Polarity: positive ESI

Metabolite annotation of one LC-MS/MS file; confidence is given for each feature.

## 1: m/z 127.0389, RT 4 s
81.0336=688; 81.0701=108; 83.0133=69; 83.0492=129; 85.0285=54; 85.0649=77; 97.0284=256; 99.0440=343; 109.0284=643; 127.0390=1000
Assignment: Ion formula C6H7O3+; adduct and structure open. (p = 1.00).
Peak assignments: 81.0336 C5H5O+ (loss of CH2O2); 83.0133 C4H3O2+ (loss of C2H4O); 83.0492 C5H7O+ (loss of CO2); 85.0285 C4H5O2+ (loss of C2H2O); 97.0284 C5H5O2+ (loss of CH2O); 99.0440 C5H7O2+ (loss of CO); 109.0284 C6H5O2+ (loss of H2O); 127.0390 C6H7O3+ precursor

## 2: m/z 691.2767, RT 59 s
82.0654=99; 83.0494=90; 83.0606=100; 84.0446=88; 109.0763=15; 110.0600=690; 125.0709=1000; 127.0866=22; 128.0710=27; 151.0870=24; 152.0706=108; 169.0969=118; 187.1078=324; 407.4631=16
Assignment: Level 4: C26H47N2O19+.
Peak assignments: 82.0654 C5H8N+; 83.0494 C5H7O+; 83.0606 C4H7N2+; 84.0446 C4H6NO+; 110.0600 C6H8NO+; 125.0709 C6H9N2O+; 152.0706 C8H10NO2+; 169.0969 C8H13N2O2+; 187.1078 C8H15N2O3+

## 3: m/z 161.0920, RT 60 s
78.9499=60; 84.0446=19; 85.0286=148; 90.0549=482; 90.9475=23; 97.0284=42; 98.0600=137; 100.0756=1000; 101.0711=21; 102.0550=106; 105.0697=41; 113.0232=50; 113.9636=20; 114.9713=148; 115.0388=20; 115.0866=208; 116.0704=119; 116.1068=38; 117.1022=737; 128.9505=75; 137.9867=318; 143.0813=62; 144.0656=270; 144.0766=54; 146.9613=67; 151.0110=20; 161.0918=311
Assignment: Ion C6H13N2O3+, likely [M+H]+ of C6H12N2O3; structure open. (p = 0.80).
Peak assignments: 85.0286 C4H5O2+ (loss of C2H8N2O); 90.0549 C3H8NO2+ (loss of C3H5NO); 97.0284 C5H5O2+ (loss of CH8N2O); 98.0600 C5H8NO+ (loss of CH5NO2); 100.0756 C5H10NO+ (loss of CH3NO2); 102.0550 C4H8NO2+ (loss of C2H5NO); 115.0866 C5H11N2O+ (loss of CH2O2); 116.0704 C5H10NO2+ (loss of CH3NO); 117.1022 C5H13N2O+ (loss of CO2); 143.0813 C6H11N2O2+ (loss of H2O); 144.0656 C6H10NO3+ (loss of NH3); 161.0918 C6H13N2O3+ precursor
